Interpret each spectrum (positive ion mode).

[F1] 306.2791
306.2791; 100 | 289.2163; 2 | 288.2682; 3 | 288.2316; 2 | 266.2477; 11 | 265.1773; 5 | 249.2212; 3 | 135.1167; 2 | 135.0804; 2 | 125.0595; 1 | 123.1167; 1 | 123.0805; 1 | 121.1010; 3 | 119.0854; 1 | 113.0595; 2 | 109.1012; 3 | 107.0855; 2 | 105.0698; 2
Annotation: The ion is C20H36NO+. (p = 1.00). Retention 327 s.
Annotated peaks: 105.0698 C8H9+; 107.0855 C8H11+ (C12H25NO lost); 109.1012 C8H13+ (C12H23NO lost); 119.0854 C9H11+ (C11H25NO lost); 121.1010 C9H13+ (C11H23NO lost); 123.0805 C8H11O+ (C12H25N lost); 123.1167 C9H15+ (C11H21NO lost); 135.0804 C9H11O+ (C11H25N lost); 135.1167 C10H15+ (C10H21NO lost); 249.2212 C17H29O+ (C3H7N lost); 266.2477 C17H32NO+ (C3H4 lost); 288.2682 C20H34N+ (H2O lost); 306.2791 C20H36NO+ (precursor)

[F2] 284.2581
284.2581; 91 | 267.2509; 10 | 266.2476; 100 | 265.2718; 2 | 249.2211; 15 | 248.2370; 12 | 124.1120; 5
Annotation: Likely formula C17H33NO2 ([M+H]+, ion C17H34NO2+). (p = 0.91). Retention 334 s.
Annotated peaks: 124.1120 C8H14N+ (C9H20O2 lost); 248.2370 C17H30N+ (2 H2O lost); 249.2211 C17H29O+ (H2O + NH3 lost); 266.2476 C17H32NO+ (H2O lost); 284.2581 C17H34NO2+ (precursor)

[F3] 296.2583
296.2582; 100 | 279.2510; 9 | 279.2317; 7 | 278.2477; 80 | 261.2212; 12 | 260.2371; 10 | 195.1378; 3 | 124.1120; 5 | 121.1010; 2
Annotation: The ion is C18H34NO2+. (p = 1.00). Retention 327 s.
Annotated peaks: 124.1120 C8H14N+ (C10H20O2 lost); 260.2371 C18H30N+ (2 H2O lost); 261.2212 C18H29O+ (H2O + NH3 lost); 278.2477 C18H32NO+ (H2O lost); 279.2317 C18H31O2+ (NH3 lost); 296.2582 C18H34NO2+ (precursor)

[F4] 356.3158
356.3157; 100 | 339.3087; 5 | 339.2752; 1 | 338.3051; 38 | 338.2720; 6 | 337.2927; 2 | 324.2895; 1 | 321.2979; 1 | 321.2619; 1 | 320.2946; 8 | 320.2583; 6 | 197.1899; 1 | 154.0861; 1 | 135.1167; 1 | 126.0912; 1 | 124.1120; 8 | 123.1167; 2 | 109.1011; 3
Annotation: Likely formula C21H41NO3 ([M+H]+, ion C21H42NO3+). (p = 0.94). Retention 326 s.
Annotated peaks: 109.1011 C8H13+; 123.1167 C9H15+; 124.1120 C8H14N+; 320.2946 C21H38NO+ (2 H2O lost); 338.3051 C21H40NO2+ (H2O lost); 356.3157 C21H42NO3+ (precursor)

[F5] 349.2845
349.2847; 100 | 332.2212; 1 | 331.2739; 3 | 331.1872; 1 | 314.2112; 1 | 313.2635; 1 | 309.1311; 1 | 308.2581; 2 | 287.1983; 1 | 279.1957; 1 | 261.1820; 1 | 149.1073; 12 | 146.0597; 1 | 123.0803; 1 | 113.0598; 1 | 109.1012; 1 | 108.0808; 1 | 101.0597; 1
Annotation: The ion is C21H37N2O2+. (p = 0.95). Retention 328 s.
Annotated peaks: 101.0597 C5H9O2+; 108.0808 C7H10N+; 109.1012 C8H13+; 113.0598 C6H9O2+; 123.0803 C8H11O+; 146.0597 C9H8NO+; 149.1073 C9H13N2+; 308.2581 C19H34NO2+ (C2H3N lost); 313.2635 C21H33N2+ (2 H2O lost); 331.2739 C21H35N2O+ (H2O lost); 349.2847 C21H37N2O2+ (precursor)

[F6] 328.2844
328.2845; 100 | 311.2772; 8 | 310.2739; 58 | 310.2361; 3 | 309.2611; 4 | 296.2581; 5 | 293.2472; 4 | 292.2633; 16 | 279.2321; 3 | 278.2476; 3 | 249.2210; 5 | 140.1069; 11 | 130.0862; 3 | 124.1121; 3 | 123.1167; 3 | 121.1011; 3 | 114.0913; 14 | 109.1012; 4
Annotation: Likely formula C19H37NO3 ([M+H]+, ion C19H38NO3+). (p = 0.71). Retention 336 s.
Annotated peaks: 109.1012 C8H13+; 114.0913 C6H12NO+; 121.1011 C9H13+; 123.1167 C9H15+; 124.1121 C8H14N+; 130.0862 C6H12NO2+ (C13H26O lost); 140.1069 C8H14NO+ (C11H24O2 lost); 249.2210 C17H29O+ (C2H9NO2 lost); 278.2476 C18H32NO+ (CH6O2 lost); 279.2321 C18H31O2+ (CH7NO lost); 292.2633 C19H34NO+ (2 H2O lost); 293.2472 C19H33O2+ (H2O + NH3 lost); 296.2581 C18H34NO2+ (CH4O lost); 310.2739 C19H36NO2+ (H2O lost); 328.2845 C19H38NO3+ (precursor)

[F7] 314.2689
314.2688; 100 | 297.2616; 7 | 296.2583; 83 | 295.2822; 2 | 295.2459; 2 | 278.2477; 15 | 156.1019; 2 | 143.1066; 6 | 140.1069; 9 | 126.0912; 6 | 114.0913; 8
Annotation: Likely formula C18H35NO3 ([M+H]+, ion C18H36NO3+). (p = 0.85). Retention 332 s.
Annotated peaks: 114.0913 C6H12NO+; 126.0912 C7H12NO+ (C11H24O2 lost); 140.1069 C8H14NO+ (C10H22O2 lost); 143.1066 C8H15O2+ (C10H21NO lost); 278.2477 C18H32NO+ (2 H2O lost); 296.2583 C18H34NO2+ (H2O lost); 314.2688 C18H36NO3+ (precursor)

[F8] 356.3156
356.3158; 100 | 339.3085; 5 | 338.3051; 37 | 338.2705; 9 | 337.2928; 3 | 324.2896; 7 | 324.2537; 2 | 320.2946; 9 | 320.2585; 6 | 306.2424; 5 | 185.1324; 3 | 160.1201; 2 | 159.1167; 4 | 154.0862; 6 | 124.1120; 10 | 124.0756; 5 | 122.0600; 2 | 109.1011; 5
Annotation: Likely formula C21H41NO3 ([M+H]+, ion C21H42NO3+). (p = 0.89). Retention 332 s.
Annotated peaks: 109.1011 C8H13+; 122.0600 C7H8NO+; 124.0756 C7H10NO+; 124.1120 C8H14N+; 154.0862 C8H12NO2+; 159.1167 C12H15+ (C9H27NO3 lost); 185.1324 C14H17+ (C7H25NO3 lost); 320.2946 C21H38NO+ (2 H2O lost); 324.2896 C20H38NO2+ (CH4O lost); 338.3051 C21H40NO2+ (H2O lost); 356.3158 C21H42NO3+ (precursor)

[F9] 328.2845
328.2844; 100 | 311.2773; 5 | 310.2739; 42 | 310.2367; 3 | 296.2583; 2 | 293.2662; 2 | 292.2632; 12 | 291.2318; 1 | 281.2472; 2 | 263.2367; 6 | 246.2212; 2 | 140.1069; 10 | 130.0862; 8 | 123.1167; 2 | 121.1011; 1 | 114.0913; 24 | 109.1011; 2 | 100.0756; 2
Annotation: Likely formula C19H37NO3 ([M+H]+, ion C19H38NO3+). (p = 0.73). Retention 331 s.
Annotated peaks: 109.1011 C8H13+; 114.0913 C6H12NO+; 130.0862 C6H12NO2+ (C13H26O lost); 140.1069 C8H14NO+ (C11H24O2 lost); 246.2212 C17H28N+ (C2H10O3 lost); 263.2367 C18H31O+ (CH7NO2 lost); 292.2632 C19H34NO+ (2 H2O lost); 296.2583 C18H34NO2+ (CH4O lost); 310.2739 C19H36NO2+ (H2O lost); 328.2844 C19H38NO3+ (precursor)

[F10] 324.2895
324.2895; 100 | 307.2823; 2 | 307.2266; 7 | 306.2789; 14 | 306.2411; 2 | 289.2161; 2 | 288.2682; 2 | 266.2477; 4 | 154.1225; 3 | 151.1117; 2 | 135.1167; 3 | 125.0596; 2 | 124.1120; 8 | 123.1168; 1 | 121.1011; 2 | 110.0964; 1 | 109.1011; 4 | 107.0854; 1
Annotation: The ion is C20H38NO2+. (p = 1.00). Retention 326 s.
Annotated peaks: 107.0854 C8H11+; 109.1011 C8H13+; 110.0964 C7H12N+; 121.1011 C9H13+; 123.1168 C9H15+; 124.1120 C8H14N+; 125.0596 C7H9O2+ (C13H29N lost); 135.1167 C10H15+ (C10H23NO2 lost); 151.1117 C10H15O+ (C10H23NO lost); 154.1225 C9H16NO+ (C11H22O lost); 266.2477 C17H32NO+ (C3H6O lost); 288.2682 C20H34N+ (2 H2O lost); 306.2789 C20H36NO+ (H2O lost); 324.2895 C20H38NO2+ (precursor)

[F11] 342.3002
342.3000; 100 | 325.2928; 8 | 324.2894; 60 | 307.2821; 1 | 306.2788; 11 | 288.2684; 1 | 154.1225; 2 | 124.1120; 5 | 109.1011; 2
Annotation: Likely formula C20H39NO3 ([M+H]+, ion C20H40NO3+). (p = 0.94). Retention 329 s.
Annotated peaks: 124.1120 C8H14N+; 306.2788 C20H36NO+ (2 H2O lost); 324.2894 C20H38NO2+ (H2O lost); 342.3000 C20H40NO3+ (precursor)

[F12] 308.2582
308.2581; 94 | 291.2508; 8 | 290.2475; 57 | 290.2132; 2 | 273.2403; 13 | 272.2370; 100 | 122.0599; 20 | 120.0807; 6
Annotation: The ion is C19H34NO2+. (p = 1.00). Retention 338 s.
Annotated peaks: 120.0807 C8H10N+ (C11H24O2 lost); 122.0599 C7H8NO+ (C12H26O lost); 272.2370 C19H30N+ (2 H2O lost); 290.2475 C19H32NO+ (H2O lost); 308.2581 C19H34NO2+ (precursor)

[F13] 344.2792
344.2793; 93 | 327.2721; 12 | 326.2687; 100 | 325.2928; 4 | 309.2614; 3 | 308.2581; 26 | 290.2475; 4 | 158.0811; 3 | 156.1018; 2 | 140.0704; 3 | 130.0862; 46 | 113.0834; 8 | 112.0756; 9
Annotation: The ion is C19H38NO4+. (p = 1.00). Retention 335 s.
Annotated peaks: 112.0756 C6H10NO+; 130.0862 C6H12NO2+; 308.2581 C19H34NO2+ (2 H2O lost); 326.2687 C19H36NO3+ (H2O lost); 344.2793 C19H38NO4+ (precursor)

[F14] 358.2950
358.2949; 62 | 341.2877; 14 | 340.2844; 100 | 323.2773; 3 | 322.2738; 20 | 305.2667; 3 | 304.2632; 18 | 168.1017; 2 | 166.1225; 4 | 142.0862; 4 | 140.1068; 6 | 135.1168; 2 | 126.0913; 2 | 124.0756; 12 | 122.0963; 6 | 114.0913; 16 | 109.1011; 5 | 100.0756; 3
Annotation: The ion is C20H40NO4+. (p = 1.00). Retention 338 s.
Annotated peaks: 109.1011 C8H13+; 114.0913 C6H12NO+; 122.0963 C8H12N+; 124.0756 C7H10NO+; 140.1068 C8H14NO+; 166.1225 C10H16NO+ (C10H24O3 lost); 304.2632 C20H34NO+ (3 H2O lost); 322.2738 C20H36NO2+ (2 H2O lost); 340.2844 C20H38NO3+ (H2O lost); 358.2949 C20H40NO4+ (precursor)

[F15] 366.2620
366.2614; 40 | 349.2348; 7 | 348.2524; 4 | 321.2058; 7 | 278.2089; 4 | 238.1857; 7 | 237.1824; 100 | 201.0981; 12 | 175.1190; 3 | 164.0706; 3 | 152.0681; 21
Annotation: Likely formula C19H37NO4 ([M+Na]+, ion C19H37NNaO4+). This ion alone may not settle the call. (p = 0.90). Retention 336 s.
Annotated peaks: 152.0681 C6H11NNaO2+; 237.1824 C13H26NaO2+ (C6H11NO2 lost); 278.2089 C15H29NNaO2+ (C4H8O2 lost); 348.2524 C19H35NNaO3+ (H2O lost); 349.2348 C19H34NaO4+ (NH3 lost); 366.2614 C19H37NNaO4+ (precursor)

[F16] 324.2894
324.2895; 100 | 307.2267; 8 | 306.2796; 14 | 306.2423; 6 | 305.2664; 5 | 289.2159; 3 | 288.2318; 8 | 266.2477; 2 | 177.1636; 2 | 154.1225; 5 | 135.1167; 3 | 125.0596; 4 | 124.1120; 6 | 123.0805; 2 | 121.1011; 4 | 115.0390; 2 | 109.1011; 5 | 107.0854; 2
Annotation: The ion is C20H38NO2+. (p = 1.00). Retention 331 s.
Annotated peaks: 107.0854 C8H11+; 109.1011 C8H13+; 121.1011 C9H13+; 123.0805 C8H11O+; 124.1120 C8H14N+; 125.0596 C7H9O2+ (C13H29N lost); 135.1167 C10H15+ (C10H23NO2 lost); 154.1225 C9H16NO+ (C11H22O lost); 177.1636 C13H21+ (C7H17NO2 lost); 266.2477 C17H32NO+ (C3H6O lost); 306.2796 C20H36NO+ (H2O lost); 324.2895 C20H38NO2+ (precursor)

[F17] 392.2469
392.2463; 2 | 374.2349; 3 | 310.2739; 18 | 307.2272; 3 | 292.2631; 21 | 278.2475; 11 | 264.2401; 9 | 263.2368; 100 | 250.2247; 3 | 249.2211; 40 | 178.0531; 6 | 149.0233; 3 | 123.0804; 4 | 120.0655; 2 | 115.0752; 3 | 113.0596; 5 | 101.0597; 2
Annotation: C19H38NO5S+ fits the precursor and fragments; [M+H]+ of C19H37NO5S. Structure not assigned. Retention 334 s.
Annotated peaks: 113.0596 C6H9O2+; 178.0531 C6H12NO3S+; 249.2211 C17H29O+ (C2H9NO4S lost); 263.2368 C18H31O+ (CH7NO4S lost); 278.2475 C18H32NO+ (CH6O4S lost); 292.2631 C19H34NO+ (H4O4S lost); 310.2739 C19H36NO2+ (H2O3S lost); 392.2463 C19H38NO5S+ (precursor)

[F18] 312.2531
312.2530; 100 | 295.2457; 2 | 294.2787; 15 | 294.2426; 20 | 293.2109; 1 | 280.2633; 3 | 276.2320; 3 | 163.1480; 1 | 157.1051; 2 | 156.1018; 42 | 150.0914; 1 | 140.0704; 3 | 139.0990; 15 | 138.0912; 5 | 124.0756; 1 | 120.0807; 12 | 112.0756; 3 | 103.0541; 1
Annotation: The ion is C18H34NO3+. (p = 0.97). Retention 333 s.
Annotated peaks: 112.0756 C6H10NO+; 120.0807 C8H10N+ (C10H24O3 lost); 138.0912 C8H12NO+ (C10H22O2 lost); 140.0704 C7H10NO2+ (C11H24O lost); 156.1018 C8H14NO2+ (C10H20O lost); 276.2320 C18H30NO+ (2 H2O lost); 294.2426 C18H32NO2+ (H2O lost); 312.2530 C18H34NO3+ (precursor)

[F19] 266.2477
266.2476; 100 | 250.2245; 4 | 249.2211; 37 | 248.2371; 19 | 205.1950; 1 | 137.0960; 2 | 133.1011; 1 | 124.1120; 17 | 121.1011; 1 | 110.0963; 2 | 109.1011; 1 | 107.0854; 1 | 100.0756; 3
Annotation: The ion is C17H32NO+. (p = 0.99). Retention 328 s.
Annotated peaks: 100.0756 C5H10NO+ (C12H22 lost); 110.0963 C7H12N+ (C10H20O lost); 124.1120 C8H14N+ (C9H18O lost); 137.0960 C9H13O+ (C8H19N lost); 248.2371 C17H30N+ (H2O lost); 249.2211 C17H29O+ (NH3 lost); 266.2476 C17H32NO+ (precursor)

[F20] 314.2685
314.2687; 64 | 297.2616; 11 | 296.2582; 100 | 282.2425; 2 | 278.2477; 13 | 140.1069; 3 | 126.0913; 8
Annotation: Likely formula C18H35NO3 ([M+H]+, ion C18H36NO3+). (p = 0.88). Retention 327 s.
Annotated peaks: 126.0913 C7H12NO+ (C11H24O2 lost); 278.2477 C18H32NO+ (2 H2O lost); 296.2582 C18H34NO2+ (H2O lost); 314.2687 C18H36NO3+ (precursor)

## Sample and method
Organism or sample type: Streptomyces sp.
MS platform: Q Exactive
Run details: time: 14 days; method: C18 reversed phase, positive mode DDA, Q Exactive; medium: ISP-2 agar; extract: methanol; material: culture extract
Project: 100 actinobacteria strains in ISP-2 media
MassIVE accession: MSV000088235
